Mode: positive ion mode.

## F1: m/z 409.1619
112.0764 12 C6H10NO+
120.0803 100
121.0638 7 C8H9O+
124.0395 15 C6H6NO2+
138.0555 34 C7H8NO2+
140.0721 17
142.0489 10 C6H8NO3+
158.0802 20 C7H12NO3+
163.0779 10
166.0500 63 C8H8NO3+
180.1023 63
184.0606 76 C8H10NO4+
185.0640 11
200.0689 11
202.0714 89 C8H12NO5+
203.0738 9
289.1184 37 C15H17N2O4+ (C4H8O4 lost)
349.1366 18
ID: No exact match. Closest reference: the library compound, COC(=O)C(Cc1ccccc1)NC(=O)C(CC(=O)O)NC(CCC(=O)O)C(=O)O ([M+H]+ 425.1555), shifted by -15.9949 (-O). That gives C19H24N2O8 ([M+H]+). The scaffold is a hypothesis. Eluted at 218 s.

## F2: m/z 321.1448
103.0537 8 C8H7+
114.0545 29 C5H8NO2+
120.0806 71
121.0646 34 C8H9O+
131.0487 11 C9H7O+ (C7H14N2O4 lost)
144.0813 7 C10H10N+ (C6H11NO5 lost)
146.0959 65 C10H12N+ (C6H9NO5 lost)
157.0653 9 C11H9O+ (C5H12N2O4 lost)
163.0748 9 C10H11O2+ (C6H10N2O3 lost)
172.0764 29 C11H10NO+ (C5H11NO4 lost)
182.0594 20
200.0703 100
201.0745 10
201.1024 10 C12H13N2O+ (C4H8O4 lost)
206.1171 25 C12H16NO2+ (C4H5NO3 lost)
243.1127 17 C14H15N2O2+ (C2H6O3 lost)
260.0917 6 C14H14NO4+ (C2H7NO lost)
261.1237 22 C14H17N2O3+ (C2H4O2 lost)
ID: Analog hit: Aspartame | COC(=O)C(Cc1ccccc1)NC(=O)C(N)CC(=O)O | [M+H]+ | delta +26.0157 | +C2H2. Formula C16H20N2O5, [M+H]+. Probably C2H2 more (two carbons and a double bond); the site is not known. The link is tentative. Eluted at 223 s.

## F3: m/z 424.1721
102.0553 28 C4H8NO2+
120.0809 100
121.0835 9
143.0451 10 C5H7N2O3+
154.0500 17 C7H8NO3+
163.0742 8
167.0468 9
173.0913 10 C7H13N2O3+
175.0866 10 C10H11N2O+
180.1020 74
181.1054 7
199.0710 60 C8H11N2O4+
200.0726 24
217.0822 32 C8H13N2O5+
235.1077 25 C12H15N2O3+ (C7H11NO5 lost)
245.0781 10
260.0909 10 C14H14NO4+ (C5H12N2O4 lost)
295.1262 12
ID: C19H26N3O8+; most likely C19H25N3O8 as [M+H]+. No structure assigned. (p = 1.00). Eluted at 223 s.
Candidates for C19H25N3O8 [M+H]+, with the chance of each: COC(=O)CC(N)C(=O)NC(CC(=O)O)C(=O)NC(Cc1ccccc1)C(=O)OC (in silico) 19%; COC(=O)C(Cc1ccccc1)NC(=O)C(CC(=O)O)NC(=O)C(N)C(C)C(=O)O 8%; something else 73%

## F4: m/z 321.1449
103.0545 12 C8H7+
114.0548 37 C5H8NO2+
120.0808 79
121.0648 41 C8H9O+
129.0698 8 C10H9+ (C6H12N2O5 lost)
131.0498 10 C9H7O+ (C7H14N2O4 lost)
146.0964 78 C10H12N+ (C6H9NO5 lost)
147.0994 8
157.0646 14 C11H9O+ (C5H12N2O4 lost)
163.0749 7 C10H11O2+ (C6H10N2O3 lost)
172.0757 32 C11H10NO+ (C5H11NO4 lost)
182.0600 28
200.0708 100
201.0741 12
201.1021 11 C12H13N2O+ (C4H8O4 lost)
206.1176 25 C12H16NO2+ (C4H5NO3 lost)
243.1133 20 C14H15N2O2+ (C2H6O3 lost)
261.1241 22 C14H17N2O3+ (C2H4O2 lost)
ID: Level 3: related to the [M+H]+ ion of Aspartame, COC(=O)C(Cc1ccccc1)NC(=O)C(N)CC(=O)O, with +C2H2 (+26.0157 Da). That gives C16H20N2O5 ([M+H]+). Likely change: C2H2 more (two carbons and a double bond). Treat the relationship as a lead only. Eluted at 224 s.

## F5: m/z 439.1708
120.0804 100
121.0833 15
158.0625 6
163.0753 6 C10H11O2+
166.0529 6
170.0444 8 C7H8NO4+
172.0631 6
175.0852 7
180.1025 47
188.0913 35 C8H14NO4+
200.0700 21
214.0716 45 C9H12NO5+
215.0747 7
232.0818 41 C9H14NO6+
235.1078 6 C12H15N2O3+
319.1287 26 C16H19N2O5+ (C4H8O4 lost)
361.1426 6
379.1522 19
ID: [M+H]+ of C20H26N2O9: COC(=O)C(Cc1ccccc1)NC(=O)C(CC(=O)O)NC(CCCC(=O)O)C(=O)O, or an isomer much like it. Class: Carboxylic acids and derivatives. (p = 0.95). Eluted at 234 s.
Candidates for C20H26N2O9 [M+H]+, with the chance of each: COC(=O)C(Cc1ccccc1)NC(=O)C(CC(=O)O)NC(CCCC(=O)O)C(=O)O 95%; something else 5%

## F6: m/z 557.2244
88.0395 4
120.0806 37
121.0833 5
172.0749 4
175.0842 12
180.1019 25
181.1062 4
190.0856 8 C11H12NO2+
200.0685 5
217.0965 6 C12H13N2O2+
218.0809 6 C12H12NO3+
235.1076 100 C12H15N2O3+
236.1109 18
260.0920 4
263.1018 16 C13H15N2O4+
277.1198 5
295.1291 14 C14H19N2O5+
378.1271 5
ID: C27H33N4O9+; most likely C27H32N4O9 as [M+H]+. No structure assigned. Class: Polypeptides. (p = 0.99). Eluted at 267 s.
Candidates for C27H32N4O9 [M+H]+, with the chance of each: COC(=O)C(Cc1ccccc1)NC(=O)C(CC(=O)O)NC(=O)C(Cc1ccccc1)NC(=O)C(N)CC(=O)O (in silico) 15%; something else 85%

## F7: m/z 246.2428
83.0858 5 C6H11+ (C8H21NO2 lost)
88.0759 13
102.0936 7
106.0864 15
202.2177 9
228.2312 17 C14H30NO+ (H2O lost)
244.2068 17
246.2434 100 C14H32NO2+ (precursor)
ID: Ion formula C14H32NO2+; adduct and structure open. (p = 1.00). Eluted at 305 s.

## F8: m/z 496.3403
86.0969 4
104.1072 21 C5H14NO+
124.9991 7 C2H6O4P+
184.0734 100 C5H15NO4P+
185.0764 6
258.1107 4
313.2733 5 C19H37O3+ (C5H14NO4P lost)
478.3284 4
496.3401 17 C24H51NO7P+ (precursor)
ID: Level 3: LPC 16:0 | C24H50NO7P | [M+H]+. Branching and the place of the chain on the backbone are not determined. Eluted at 420 s.

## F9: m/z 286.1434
115.0530 9
135.0443 45 C8H7O2+ (C9H13NO lost)
138.0900 9
143.0507 27
144.0521 10
159.0449 6 C10H7O2+ (C7H13NO lost)
171.0458 27
173.0619 8
201.0543 100 C12H9O3+ (piece *C(=O)C=CC=Cc1ccc2c(c1)OCO2)
202.0561 7
284.2945 11
286.1443 17 C17H20NO3+ (precursor)
ID: [M+H]+, C17H19NO3, O=C(C=CC=Cc1ccc2c(c1)OCO2)N1CCCCC1, Piperine [level 2]. Compound class: Alkaloids and derivatives. Eluted at 554 s.

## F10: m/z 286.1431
115.0542 12 C9H7+ (C8H13NO3 lost)
135.0443 39 C8H7O2+ (C9H13NO lost)
143.0494 33 C10H7O+ (C7H13NO2 lost)
144.0514 5
171.0445 18 C11H7O2+ (C6H13NO lost)
173.0593 11 C11H9O2+ (piece *C=CC=Cc1ccc2c(c1)OCO2)
201.0551 100 C12H9O3+ (piece *C(=O)C=CC=Cc1ccc2c(c1)OCO2)
202.0584 6
286.1429 17 C17H20NO3+ (precursor)
ID: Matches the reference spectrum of Piperine. Formula C17H19NO3, ion [M+H]+, structure O=C(C=CC=Cc1ccc2c(c1)OCO2)N1CCCCC1. Stereochemistry is not determined. Compound class: Alkaloids and derivatives. Eluted at 559 s.

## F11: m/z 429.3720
135.0811 4 C9H11O+
139.0752 4 C8H11O2+
149.0970 9 C10H13O+
163.1112 15 C11H15O+
164.0829 9
165.0904 100 C10H13O2+
166.0944 10
173.1327 9 C13H17+
175.1146 6
177.0886 10
191.1055 13
201.1248 4
205.1220 17 C13H17O2+
219.1363 10
233.1538 5 C15H21O2+ (C14H28 lost)
429.3743 12 C29H49O2+ (precursor)
ID: Ion formula C29H49O2+; adduct and structure open. Class: Prenol lipids. (p = 0.98). Eluted at 571 s.
Candidates for C29H48O2 [M+H]+, with the chance of each: Cc1c(C)c2c(c(C)c1O)CCC(C)(C=CCC(C)CCCC(C)CCCC(C)C)O2 26%; something else 74%

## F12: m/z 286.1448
115.0541 12 C9H7+ (C8H13NO3 lost)
115.9638 4
135.0437 39 C8H7O2+ (C9H13NO lost)
138.0937 4
143.0497 18 C10H7O+ (C7H13NO2 lost)
151.0942 7
159.0432 5 C10H7O2+ (C7H13NO lost)
171.0433 15 C11H7O2+ (C6H13NO lost)
173.0586 7
201.0546 100 C12H9O3+ (piece *C(=O)C=CC=Cc1ccc2c(c1)OCO2)
202.0592 12
228.8973 8
246.9038 4
284.2921 17
286.1420 10 C17H20NO3+ (precursor)
ID: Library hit: Piperine; C17H19NO3; [M+H]+; O=C(C=CC=Cc1ccc2c(c1)OCO2)N1CCCCC1. Belongs to Alkaloids and derivatives. Eluted at 585 s.

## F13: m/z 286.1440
115.0532 14
115.9641 4
135.0435 36 C8H7O2+ (C9H13NO lost)
138.0937 5
143.0499 22 C10H7O+ (C7H13NO2 lost)
159.0439 7 C10H7O2+ (C7H13NO lost)
171.0427 13
172.0481 6
173.0595 7 C11H9O2+ (piece *C=CC=Cc1ccc2c(c1)OCO2)
201.0556 100
202.0574 13
222.8620 3
228.8967 4
230.8856 3
233.8976 5
238.8813 4
251.9138 4
286.1441 15 C17H20NO3+ (precursor)
ID: Putatively Piperine (C17H19NO3, [M+H]+): O=C(C=CC=Cc1ccc2c(c1)OCO2)N1CCCCC1. Belongs to Alkaloids and derivatives. Eluted at 601 s.

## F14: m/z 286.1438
115.0566 15
115.9616 4
117.9630 4
135.0427 35
143.0493 24 C10H7O+ (C7H13NO2 lost)
151.1009 6
171.0434 20 C11H7O2+ (C6H13NO lost)
173.0581 6
201.0555 100 C12H9O3+ (piece *C(=O)C=CC=Cc1ccc2c(c1)OCO2)
202.0591 13
210.8790 4
212.8791 4
228.8972 9
233.9025 4
284.2953 7
286.1431 24 C17H20NO3+ (precursor)
ID: [M+H]+ of Piperine (C17H19NO3); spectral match. O=C(C=CC=Cc1ccc2c(c1)OCO2)N1CCCCC1. Class: Alkaloids and derivatives. Eluted at 602 s.

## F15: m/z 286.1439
115.0544 24 C9H7+ (C8H13NO3 lost)
131.0495 3
135.0437 42 C8H7O2+ (C9H13NO lost)
138.0918 7 C8H12NO+ (C9H8O2 lost)
143.0481 32 C10H7O+ (C7H13NO2 lost)
144.0528 4
151.0995 7
159.0439 4
171.0460 19
172.0511 3
173.0591 9 C11H9O2+ (C6H11NO lost)
201.0549 100 C12H9O3+ (C5H11N lost)
202.0577 11
210.8795 4
228.8938 6
230.8855 5
233.9015 4
286.1429 14 C17H20NO3+ (precursor)
ID: Ion formula C17H20NO3+; adduct and structure open. Class: Benzodioxoles. (p = 1.00). Eluted at 632 s.

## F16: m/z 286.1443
115.0538 23 C9H7+ (C8H13NO3 lost)
115.9643 7
116.9723 8
135.0438 48 C8H7O2+ (C9H13NO lost)
143.0493 24 C10H7O+ (C7H13NO2 lost)
151.0999 7
171.0452 25
173.0576 7
201.0548 100 C12H9O3+ (C5H11N lost)
202.0584 12
210.8833 11
212.8780 7
228.8941 17
233.8992 7
238.8784 7
246.9048 7
256.8861 6
286.1420 14 C17H20NO3+ (precursor)
ID: Ion formula C17H20NO3+; adduct and structure open. Class: Benzodioxoles. (p = 1.00). Eluted at 663 s.

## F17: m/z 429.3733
137.0954 6 C9H13O+
149.0954 14 C10H13O+
159.1169 5 C12H15+
163.1101 11
164.0832 4
165.0905 100 C10H13O2+
166.0940 13
175.1125 8 C12H15O+
177.0902 19 C11H13O2+
177.1257 4
178.0947 4
189.1292 6
191.1081 21
205.1236 19
215.1432 4
219.1390 9
373.3092 4
429.3679 13 C29H49O2+ (precursor)
ID: Ion formula C29H49O2+; adduct and structure open. Class: Prenol lipids. (p = 0.98). Eluted at 793 s.
Candidates for C29H48O2 [M+H]+, with the chance of each: Cc1c(C)c2c(c(C)c1O)CCC(C)(C=CCC(C)CCCC(C)CCCC(C)C)O2 26%; something else 74%

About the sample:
Source given for the study: food metagenome
Instrument: maXis
Preparation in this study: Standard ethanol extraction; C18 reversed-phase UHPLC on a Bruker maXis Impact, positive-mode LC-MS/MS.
Study design: Untargeted metabolomics of diverse complex food samples, including condiments, sauces, spices and sweeteners, extracted with ethanol. The study is a survey of food chemistry with no designed group comparison.
Method: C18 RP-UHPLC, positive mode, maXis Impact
Material: zero calorie sweetener
Extract: ethanol
Title: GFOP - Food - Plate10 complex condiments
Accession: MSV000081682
